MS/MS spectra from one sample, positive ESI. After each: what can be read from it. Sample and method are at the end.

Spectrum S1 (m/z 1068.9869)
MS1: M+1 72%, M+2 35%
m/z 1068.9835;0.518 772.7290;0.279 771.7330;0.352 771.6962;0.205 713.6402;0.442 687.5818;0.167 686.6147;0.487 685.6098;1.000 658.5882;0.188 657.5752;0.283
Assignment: Composition C69H130NO6+; not identified further. Class: Glycerolipids. Estimated probability 0.98. RT = 11.9 min CE 20.
Annotated peaks: m/z 658.5882 C43H78O4+•; m/z 685.6098 C45H81O4+; m/z 687.5818 C43H77NO5+•; m/z 713.6402 C47H85O4+; m/z 772.7290 C51H96O4+•; m/z 1068.9835 C69H130NO6+ precursor

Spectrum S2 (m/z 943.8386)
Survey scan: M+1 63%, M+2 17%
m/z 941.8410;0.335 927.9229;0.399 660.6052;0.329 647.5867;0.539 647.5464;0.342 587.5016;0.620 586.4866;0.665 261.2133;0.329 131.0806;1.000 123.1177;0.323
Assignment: Composition C59H111N2O6+; not identified further. Another ion of the same compound would help confirm this. Estimated probability 0.97. RT = 9.3 min CE 20.
Annotated peaks: m/z 123.1177 C9H15+; m/z 131.0806 C5H11N2O2+; m/z 586.4866 C37H64NO4+; m/z 647.5464 C40H73NO5+•; m/z 647.5867 C41H77NO4+•

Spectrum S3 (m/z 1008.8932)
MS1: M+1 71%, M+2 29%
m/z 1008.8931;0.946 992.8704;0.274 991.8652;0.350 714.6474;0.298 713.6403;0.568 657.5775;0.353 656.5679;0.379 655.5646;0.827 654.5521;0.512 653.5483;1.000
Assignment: Lipid: TG 62:6 (C65H114O6, [M+NH4]+). RT = 10.0 min CE 20.
Annotated peaks: m/z 653.5483 C43H73O4+; m/z 655.5646 C43H75O4+; m/z 713.6403 C47H85O4+; m/z 991.8652 C65H115O6+; m/z 1008.8931 C65H118NO6+ precursor

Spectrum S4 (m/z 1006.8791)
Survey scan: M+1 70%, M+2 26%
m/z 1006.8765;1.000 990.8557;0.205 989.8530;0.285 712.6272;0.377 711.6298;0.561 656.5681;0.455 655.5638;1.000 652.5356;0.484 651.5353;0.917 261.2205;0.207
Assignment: Composition C65H116NO6+; not identified further. Class: Glycerolipids. Estimated probability 0.99. RT = 9.7 min CE 20.
Annotated peaks: m/z 261.2205 C18H29O+; m/z 651.5353 C43H71O4+; m/z 655.5638 C43H75O4+; m/z 711.6298 C47H83O4+; m/z 712.6272 C46H82NO4+; m/z 989.8530 C65H113O6+; m/z 990.8557 C65H114O6+•; m/z 1006.8765 C65H116NO6+ precursor

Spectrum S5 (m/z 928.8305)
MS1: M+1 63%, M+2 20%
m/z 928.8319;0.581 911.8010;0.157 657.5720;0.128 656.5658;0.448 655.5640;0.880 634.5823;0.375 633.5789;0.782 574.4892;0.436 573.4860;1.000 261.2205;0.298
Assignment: [M+NH4]+ of TG 56:4, C59H106O6 (rule-based lipid annotation). RT = 9.4 min CE 20.
Annotated peaks: m/z 261.2205 C18H29O+; m/z 573.4860 C37H65O4+; m/z 633.5789 C41H77O4+; m/z 655.5640 C43H75O4+; m/z 911.8010 C59H107O6+; m/z 928.8319 C59H110NO6+ precursor

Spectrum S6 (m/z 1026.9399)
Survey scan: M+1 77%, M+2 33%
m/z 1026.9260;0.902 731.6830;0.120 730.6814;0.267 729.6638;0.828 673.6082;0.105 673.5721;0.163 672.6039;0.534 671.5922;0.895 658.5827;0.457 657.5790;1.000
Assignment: Composition C66H124NO6+; not identified further. Class: Glycerolipids. Estimated probability 0.99. RT = 11.0 min CE 20.
Annotated peaks: m/z 657.5790 C43H77O4+; m/z 672.6039 C44H80O4+•; m/z 729.6638 C47H87NO4+•; m/z 730.6814 C48H90O4+•

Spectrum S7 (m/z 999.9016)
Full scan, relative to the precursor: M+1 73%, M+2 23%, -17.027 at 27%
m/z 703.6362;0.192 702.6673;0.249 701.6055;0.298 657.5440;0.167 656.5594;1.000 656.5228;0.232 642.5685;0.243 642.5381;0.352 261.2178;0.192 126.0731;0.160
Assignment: Composition C63H119N2O6+; not identified further. Another ion of the same compound would help confirm this. Estimated probability 0.98. RT = 10.2 min CE 20.
Annotated peaks: m/z 261.2178 C13H29N2O3+; m/z 642.5685 C38H76NO6+; m/z 656.5594 C42H74NO4+; m/z 657.5440 C42H73O5+; m/z 701.6055 C45H81O5+; m/z 702.6673 C45H86N2O3+•; m/z 703.6362 C44H83N2O4+

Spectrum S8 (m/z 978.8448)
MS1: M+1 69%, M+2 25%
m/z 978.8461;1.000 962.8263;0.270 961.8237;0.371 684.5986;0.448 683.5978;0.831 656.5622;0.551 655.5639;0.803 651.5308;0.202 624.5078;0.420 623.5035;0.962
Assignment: Composition C63H112NO6+; not identified further. Class: Glycerolipids. Estimated probability 0.99. RT = 9.3 min CE 20.
Annotated peaks: m/z 623.5035 C41H67O4+; m/z 651.5308 C43H71O4+; m/z 655.5639 C43H75O4+; m/z 656.5622 C42H74NO4+; m/z 683.5978 C45H79O4+; m/z 961.8237 C63H109O6+; m/z 962.8263 C63H110O6+•; m/z 978.8461 C63H112NO6+ precursor

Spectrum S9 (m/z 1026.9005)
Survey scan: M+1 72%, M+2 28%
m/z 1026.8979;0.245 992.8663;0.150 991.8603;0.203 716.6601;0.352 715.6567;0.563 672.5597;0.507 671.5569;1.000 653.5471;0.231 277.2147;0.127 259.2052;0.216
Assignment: Precursor ion composition C65H120NO7+; no structure assigned. RT = 9.1 min CE 20.
Annotated peaks: m/z 259.2052 C18H27O+; m/z 277.2147 C18H29O2+; m/z 653.5471 C43H73O4+; m/z 671.5569 C43H75O5+; m/z 672.5597 C42H74NO5+; m/z 715.6567 C47H87O4+; m/z 992.8663 C64H114NO6+; m/z 1026.8979 C65H120NO7+ precursor

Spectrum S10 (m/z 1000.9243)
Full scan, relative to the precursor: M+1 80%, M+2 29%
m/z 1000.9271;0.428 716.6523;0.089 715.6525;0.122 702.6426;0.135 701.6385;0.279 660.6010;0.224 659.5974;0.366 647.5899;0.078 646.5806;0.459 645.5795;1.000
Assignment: Composition C64H122NO6+; not identified further. Class: Glycerolipids. Estimated probability 1.00. RT = 10.9 min CE 20.
Annotated peaks: m/z 645.5795 C42H77O4+; m/z 659.5974 C43H79O4+; m/z 716.6523 C46H86NO4+; m/z 1000.9271 C64H122NO6+ precursor

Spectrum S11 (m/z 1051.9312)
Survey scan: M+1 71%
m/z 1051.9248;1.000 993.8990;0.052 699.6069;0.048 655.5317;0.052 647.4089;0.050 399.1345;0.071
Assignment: No confident match or formula. RT = 10.4 min CE 20.

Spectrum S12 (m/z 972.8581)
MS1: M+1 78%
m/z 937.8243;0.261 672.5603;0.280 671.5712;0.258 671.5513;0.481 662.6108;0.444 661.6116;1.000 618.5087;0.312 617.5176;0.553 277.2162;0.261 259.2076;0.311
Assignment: Best ion formula, uncertain: C61H114NO7+. Estimated probability 0.54. RT = 8.7 min CE 20.
Annotated peaks: m/z 277.2162 C18H29O2+; m/z 617.5176 C39H69O5+; m/z 618.5087 C38H68NO5+; m/z 661.6116 C43H81O4+; m/z 662.6108 C42H80NO4+; m/z 671.5513 C42H73NO5+•; m/z 672.5603 C42H74NO5+; m/z 937.8243 C61H109O6+

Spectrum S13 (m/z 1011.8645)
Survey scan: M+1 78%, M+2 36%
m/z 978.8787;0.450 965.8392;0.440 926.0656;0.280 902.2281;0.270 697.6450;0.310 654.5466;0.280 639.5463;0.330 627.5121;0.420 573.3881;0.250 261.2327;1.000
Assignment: Composition C63H115N2O7+; not identified further. Another ion of the same compound would help confirm this. Estimated probability 0.98. RT = 8.3 min CE 20.
Annotated peaks: m/z 261.2327 C17H29N2+; m/z 573.3881 C33H53N2O6+; m/z 627.5121 C39H67N2O4+; m/z 639.5463 C41H71N2O3+; m/z 654.5466 C42H72NO4+; m/z 697.6450 C42H85N2O5+; m/z 965.8392 C62H111NO6+•

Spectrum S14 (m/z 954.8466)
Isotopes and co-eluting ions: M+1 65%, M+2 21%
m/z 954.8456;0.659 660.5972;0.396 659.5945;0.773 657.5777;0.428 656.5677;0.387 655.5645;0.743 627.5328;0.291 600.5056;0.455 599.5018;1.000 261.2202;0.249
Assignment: triacylglycerol; TG 58:5; C61H108O6; [M+NH4]+. Sum composition; the individual chains are not resolved. RT = 9.5 min CE 20.
Annotated peaks: m/z 261.2202 C18H29O+; m/z 599.5018 C39H67O4+; m/z 627.5328 C41H71O4+; m/z 655.5645 C43H75O4+; m/z 657.5777 C43H77O4+; m/z 659.5945 C43H79O4+; m/z 954.8456 C61H112NO6+ precursor

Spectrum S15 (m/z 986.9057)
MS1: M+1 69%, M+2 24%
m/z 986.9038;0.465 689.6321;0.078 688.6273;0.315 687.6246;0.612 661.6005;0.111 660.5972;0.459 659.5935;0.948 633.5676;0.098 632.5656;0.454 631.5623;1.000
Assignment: Composition C63H120NO6+; not identified further. Class: Glycerolipids. Estimated probability 0.98. RT = 10.6 min CE 20.
Annotated peaks: m/z 631.5623 C41H75O4+; m/z 659.5935 C43H79O4+; m/z 687.6246 C45H83O4+; m/z 688.6273 C44H82NO4+; m/z 986.9038 C63H120NO6+ precursor

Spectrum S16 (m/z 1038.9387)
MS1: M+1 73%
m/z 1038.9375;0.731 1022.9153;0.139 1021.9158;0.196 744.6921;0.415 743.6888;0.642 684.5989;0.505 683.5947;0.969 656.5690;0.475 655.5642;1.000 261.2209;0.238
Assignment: Ion C67H124NO6+, likely [M+NH4]+ of C67H120O6; structure open. Class: Glycerolipids. Estimated probability 0.99. RT = 10.9 min CE 20.
Annotated peaks: m/z 261.2209 C18H29O+; m/z 655.5642 C43H75O4+; m/z 683.5947 C45H79O4+; m/z 743.6888 C49H91O4+; m/z 1021.9158 C67H121O6+; m/z 1022.9153 C66H120NO6+; m/z 1038.9375 C67H124NO6+ precursor

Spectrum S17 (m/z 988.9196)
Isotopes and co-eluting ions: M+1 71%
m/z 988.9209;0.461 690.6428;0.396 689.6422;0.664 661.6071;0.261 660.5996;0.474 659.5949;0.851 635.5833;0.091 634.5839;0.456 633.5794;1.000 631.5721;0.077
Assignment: Composition C63H122NO6+; not identified further. Class: Glycerolipids. Estimated probability 1.00. RT = 11.1 min CE 20.
Annotated peaks: m/z 633.5794 C41H77O4+; m/z 659.5949 C43H79O4+; m/z 689.6422 C45H85O4+; m/z 690.6428 C44H84NO4+; m/z 988.9209 C63H122NO6+ precursor

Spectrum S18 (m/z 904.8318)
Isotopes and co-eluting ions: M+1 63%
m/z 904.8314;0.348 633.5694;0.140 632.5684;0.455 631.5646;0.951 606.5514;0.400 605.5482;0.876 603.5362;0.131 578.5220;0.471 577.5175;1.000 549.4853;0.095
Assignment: Level 3: TG 54:2 | C57H106O6 | [M+NH4]+. RT = 9.7 min CE 20.
Annotated peaks: m/z 549.4853 C35H65O4+; m/z 577.5175 C37H69O4+; m/z 603.5362 C39H71O4+; m/z 605.5482 C39H73O4+; m/z 631.5646 C41H75O4+; m/z 904.8314 C57H110NO6+ precursor

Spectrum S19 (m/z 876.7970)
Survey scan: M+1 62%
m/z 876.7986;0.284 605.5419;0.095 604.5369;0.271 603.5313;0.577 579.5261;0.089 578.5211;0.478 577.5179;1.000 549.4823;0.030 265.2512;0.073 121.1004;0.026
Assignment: Level 3: TG 52:2 | C55H102O6 | [M+NH4]+. RT = 9.2 min CE 20.
Annotated peaks: m/z 265.2512 C18H33O+; m/z 577.5179 C37H69O4+; m/z 603.5313 C39H71O4+; m/z 876.7986 C55H106NO6+ precursor

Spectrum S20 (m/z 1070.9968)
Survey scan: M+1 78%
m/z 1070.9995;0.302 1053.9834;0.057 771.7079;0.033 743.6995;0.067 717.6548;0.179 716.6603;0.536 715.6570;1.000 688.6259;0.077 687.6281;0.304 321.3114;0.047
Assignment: Ion C69H132NO6+, likely [M+NH4]+ of C69H128O6; structure open. Class: Glycerolipids. Estimated probability 0.98. RT = 12.4 min CE 20.
Annotated peaks: m/z 687.6281 C45H83O4+; m/z 688.6259 C44H82NO4+; m/z 715.6570 C47H87O4+; m/z 1053.9834 C69H129O6+; m/z 1070.9995 C69H132NO6+ precursor

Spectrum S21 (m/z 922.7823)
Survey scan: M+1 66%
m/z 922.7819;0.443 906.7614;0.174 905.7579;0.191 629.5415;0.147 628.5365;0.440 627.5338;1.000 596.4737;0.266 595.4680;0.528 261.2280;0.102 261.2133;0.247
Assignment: [M+NH4]+ of TG 56:7, C59H100O6 (rule-based lipid annotation). RT = 8.4 min CE 20.
Annotated peaks: m/z 627.5338 C41H71O4+; m/z 905.7579 C59H101O6+; m/z 922.7819 C59H104NO6+ precursor

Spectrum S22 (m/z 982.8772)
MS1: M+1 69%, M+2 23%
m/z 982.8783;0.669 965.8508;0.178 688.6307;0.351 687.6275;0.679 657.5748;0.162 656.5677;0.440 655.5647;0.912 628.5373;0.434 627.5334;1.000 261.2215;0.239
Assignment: Lipid: TG 60:5 (C63H112O6, [M+NH4]+). Only the total of carbons and double bonds is known. RT = 9.9 min CE 20.
Annotated peaks: m/z 261.2215 C18H29O+; m/z 627.5334 C41H71O4+; m/z 655.5647 C43H75O4+; m/z 687.6275 C45H83O4+; m/z 965.8508 C63H113O6+; m/z 982.8783 C63H116NO6+ precursor

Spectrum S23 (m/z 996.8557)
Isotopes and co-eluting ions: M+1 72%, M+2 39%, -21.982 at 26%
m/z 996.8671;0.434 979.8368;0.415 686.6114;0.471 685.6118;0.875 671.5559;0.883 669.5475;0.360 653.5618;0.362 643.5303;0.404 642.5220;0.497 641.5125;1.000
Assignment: Composition C63H114NO7+; not identified further. Class: Glycerolipids. Estimated probability 0.95. RT = 8.4 min CE 20.
Annotated peaks: m/z 641.5125 C41H69O5+; m/z 642.5220 C41H70O5+•; m/z 643.5303 C41H71O5+; m/z 669.5475 C43H73O5+; m/z 685.6118 C45H81O4+; m/z 686.6114 C44H80NO4+; m/z 979.8368 C63H111O7+; m/z 996.8671 C63H114NO7+ precursor

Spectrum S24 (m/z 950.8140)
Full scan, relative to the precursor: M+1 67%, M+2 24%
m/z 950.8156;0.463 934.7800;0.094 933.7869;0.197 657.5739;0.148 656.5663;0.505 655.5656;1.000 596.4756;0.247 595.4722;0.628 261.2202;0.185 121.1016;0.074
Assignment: Lipid: TG 58:7 (C61H104O6, [M+NH4]+). RT = 8.8 min CE 20.
Annotated peaks: m/z 121.1016 C9H13+; m/z 261.2202 C18H29O+; m/z 595.4722 C39H63O4+; m/z 655.5656 C43H75O4+; m/z 933.7869 C61H105O6+; m/z 950.8156 C61H108NO6+ precursor

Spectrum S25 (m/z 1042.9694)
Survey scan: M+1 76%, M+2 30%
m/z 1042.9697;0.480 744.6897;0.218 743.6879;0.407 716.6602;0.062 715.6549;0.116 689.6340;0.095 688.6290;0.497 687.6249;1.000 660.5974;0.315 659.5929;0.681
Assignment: Composition C67H128NO6+; not identified further. Class: Glycerolipids. Estimated probability 1.00. RT = 11.7 min CE 20.
Annotated peaks: m/z 687.6249 C45H83O4+; m/z 743.6879 C49H91O4+; m/z 744.6897 C48H90NO4+; m/z 1042.9697 C67H128NO6+ precursor

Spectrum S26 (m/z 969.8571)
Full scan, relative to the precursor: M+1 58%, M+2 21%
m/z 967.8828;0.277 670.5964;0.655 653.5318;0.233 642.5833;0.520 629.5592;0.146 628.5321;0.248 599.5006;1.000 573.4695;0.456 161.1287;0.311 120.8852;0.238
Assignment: Composition C61H113N2O6+; not identified further. Another ion of the same compound would help confirm this. Estimated probability 0.97. RT = 9.4 min CE 20.
Annotated peaks: m/z 161.1287 C7H17N2O2+; m/z 628.5321 C40H70NO4+; m/z 642.5833 C42H76NO3+; m/z 670.5964 C40H80NO6+

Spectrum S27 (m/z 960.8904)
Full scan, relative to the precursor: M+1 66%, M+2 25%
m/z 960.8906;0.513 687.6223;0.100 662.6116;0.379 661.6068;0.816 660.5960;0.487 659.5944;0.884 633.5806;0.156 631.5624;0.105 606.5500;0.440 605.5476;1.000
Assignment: Composition C61H118NO6+; not identified further. Class: Glycerolipids. Estimated probability 1.00. RT = 10.6 min CE 20.
Annotated peaks: m/z 605.5476 C39H73O4+; m/z 631.5624 C41H75O4+; m/z 633.5806 C41H77O4+; m/z 659.5944 C43H79O4+; m/z 660.5960 C42H78NO4+; m/z 960.8906 C61H118NO6+ precursor

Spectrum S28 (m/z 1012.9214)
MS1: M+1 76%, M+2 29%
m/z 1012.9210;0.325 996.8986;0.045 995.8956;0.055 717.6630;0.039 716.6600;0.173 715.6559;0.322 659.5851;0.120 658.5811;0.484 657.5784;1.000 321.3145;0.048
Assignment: [M+NH4]+ of TG 62:4, C65H118O6 (rule-based lipid annotation). RT = 10.7 min CE 20.
Annotated peaks: m/z 321.3145 C22H41O+; m/z 657.5784 C43H77O4+; m/z 715.6559 C47H87O4+; m/z 995.8956 C65H119O6+; m/z 996.8986 C64H118NO6+; m/z 1012.9210 C65H122NO6+ precursor

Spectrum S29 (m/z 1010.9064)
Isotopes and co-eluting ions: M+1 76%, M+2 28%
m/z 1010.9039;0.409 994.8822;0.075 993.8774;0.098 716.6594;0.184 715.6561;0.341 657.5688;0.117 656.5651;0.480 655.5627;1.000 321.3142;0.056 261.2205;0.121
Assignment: Composition C65H120NO6+; not identified further. Class: Glycerolipids. Estimated probability 0.99. RT = 10.4 min CE 20.
Annotated peaks: m/z 261.2205 C18H29O+; m/z 321.3142 C22H41O+; m/z 655.5627 C43H75O4+; m/z 715.6561 C47H87O4+; m/z 716.6594 C46H86NO4+; m/z 994.8822 C64H116NO6+; m/z 1010.9039 C65H120NO6+ precursor

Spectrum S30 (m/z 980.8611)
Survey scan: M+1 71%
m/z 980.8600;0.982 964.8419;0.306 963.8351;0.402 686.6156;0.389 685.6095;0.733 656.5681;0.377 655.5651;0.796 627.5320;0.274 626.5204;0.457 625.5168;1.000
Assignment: Lipid: TG 60:6 (C63H110O6, [M+NH4]+). RT = 9.6 min CE 20.
Annotated peaks: m/z 625.5168 C41H69O4+; m/z 627.5320 C41H71O4+; m/z 655.5651 C43H75O4+; m/z 685.6095 C45H81O4+; m/z 963.8351 C63H111O6+; m/z 964.8419 C63H112O6+•; m/z 980.8600 C63H114NO6+ precursor

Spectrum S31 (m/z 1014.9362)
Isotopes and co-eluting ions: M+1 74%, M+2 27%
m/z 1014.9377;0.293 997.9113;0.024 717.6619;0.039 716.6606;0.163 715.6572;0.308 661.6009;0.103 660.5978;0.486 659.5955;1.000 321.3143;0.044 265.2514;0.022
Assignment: [M+NH4]+ of TG 62:3, C65H120O6 (rule-based lipid annotation). RT = 11.1 min CE 20.
Annotated peaks: m/z 321.3143 C22H41O+; m/z 659.5955 C43H79O4+; m/z 715.6572 C47H87O4+; m/z 1014.9377 C65H124NO6+ precursor

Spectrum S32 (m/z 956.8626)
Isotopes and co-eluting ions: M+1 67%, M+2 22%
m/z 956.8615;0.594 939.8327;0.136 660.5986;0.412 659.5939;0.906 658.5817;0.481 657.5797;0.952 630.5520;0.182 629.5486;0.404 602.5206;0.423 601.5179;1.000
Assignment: Level 3: TG 58:4 | C61H110O6 | [M+NH4]+. RT = 9.8 min CE 20.
Annotated peaks: m/z 601.5179 C39H69O4+; m/z 629.5486 C41H73O4+; m/z 657.5797 C43H77O4+; m/z 659.5939 C43H79O4+; m/z 939.8327 C61H111O6+; m/z 956.8615 C61H114NO6+ precursor

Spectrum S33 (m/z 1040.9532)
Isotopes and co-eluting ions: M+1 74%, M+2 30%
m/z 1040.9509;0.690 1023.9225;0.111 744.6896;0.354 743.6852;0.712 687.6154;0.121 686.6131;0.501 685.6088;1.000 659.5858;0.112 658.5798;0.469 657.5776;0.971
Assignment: Composition C67H126NO6+; not identified further. Class: Glycerolipids. Estimated probability 1.00. RT = 11.3 min CE 20.
Annotated peaks: m/z 657.5776 C43H77O4+; m/z 685.6088 C45H81O4+; m/z 1040.9509 C67H126NO6+ precursor

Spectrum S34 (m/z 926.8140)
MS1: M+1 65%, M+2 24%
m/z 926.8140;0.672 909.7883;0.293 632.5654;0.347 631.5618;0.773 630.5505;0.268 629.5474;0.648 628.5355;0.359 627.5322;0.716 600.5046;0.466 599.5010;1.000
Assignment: [M+NH4]+ of TG 56:5, C59H104O6 (rule-based lipid annotation). RT = 9.0 min CE 20.
Annotated peaks: m/z 599.5010 C39H67O4+; m/z 627.5322 C41H71O4+; m/z 629.5474 C41H73O4+; m/z 909.7883 C59H105O6+; m/z 926.8140 C59H108NO6+ precursor

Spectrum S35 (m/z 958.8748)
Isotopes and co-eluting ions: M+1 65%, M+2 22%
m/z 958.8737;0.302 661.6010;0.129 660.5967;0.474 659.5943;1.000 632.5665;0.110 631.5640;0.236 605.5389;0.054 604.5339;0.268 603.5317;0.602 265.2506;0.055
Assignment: Composition C61H116NO6+; not identified further. Class: Glycerolipids. Estimated probability 1.00. RT = 10.2 min CE 20.
Annotated peaks: m/z 603.5317 C39H71O4+; m/z 631.5640 C41H75O4+; m/z 659.5943 C43H79O4+; m/z 958.8737 C61H116NO6+ precursor

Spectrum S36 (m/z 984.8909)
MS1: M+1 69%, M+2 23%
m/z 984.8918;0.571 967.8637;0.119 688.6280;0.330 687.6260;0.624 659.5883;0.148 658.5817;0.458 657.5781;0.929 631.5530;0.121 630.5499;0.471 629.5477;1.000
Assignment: Composition C63H118NO6+; not identified further. Class: Glycerolipids. Estimated probability 0.99. RT = 10.3 min CE 20.
Annotated peaks: m/z 629.5477 C41H73O4+; m/z 657.5781 C43H77O4+; m/z 659.5883 C42H77NO4+•; m/z 687.6260 C45H83O4+; m/z 688.6280 C44H82NO4+; m/z 967.8637 C63H115O6+; m/z 984.8918 C63H118NO6+ precursor

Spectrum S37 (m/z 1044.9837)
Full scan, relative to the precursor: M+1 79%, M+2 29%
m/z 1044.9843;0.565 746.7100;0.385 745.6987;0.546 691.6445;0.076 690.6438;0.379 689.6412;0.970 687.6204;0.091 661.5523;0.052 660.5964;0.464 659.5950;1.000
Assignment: Composition C67H130NO6+; not identified further. Class: Glycerolipids. Estimated probability 0.99. RT = 12.5 min CE 20.
Annotated peaks: m/z 659.5950 C43H79O4+; m/z 689.6412 C45H85O4+; m/z 745.6987 C48H91NO4+•; m/z 1044.9843 C67H130NO6+ precursor

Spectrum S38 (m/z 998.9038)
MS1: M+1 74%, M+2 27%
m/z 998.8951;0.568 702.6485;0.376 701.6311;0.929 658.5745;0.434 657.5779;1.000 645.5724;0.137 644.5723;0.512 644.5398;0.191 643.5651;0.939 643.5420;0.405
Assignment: Precursor ion composition C64H120NO6+; no structure assigned. RT = 10.5 min CE 20.
Annotated peaks: m/z 643.5651 C42H75O4+; m/z 644.5398 C41H72O5+•; m/z 644.5723 C42H76O4+•; m/z 657.5779 C43H77O4+; m/z 658.5745 C42H76NO4+; m/z 701.6311 C45H83NO4+•; m/z 702.6485 C46H86O4+•

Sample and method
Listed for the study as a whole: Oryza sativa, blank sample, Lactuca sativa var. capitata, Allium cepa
Mass spectrometer: Waters Xevo G2 Q-Tof
This injection: tissue: seed; organism: Brassica napus
Dataset: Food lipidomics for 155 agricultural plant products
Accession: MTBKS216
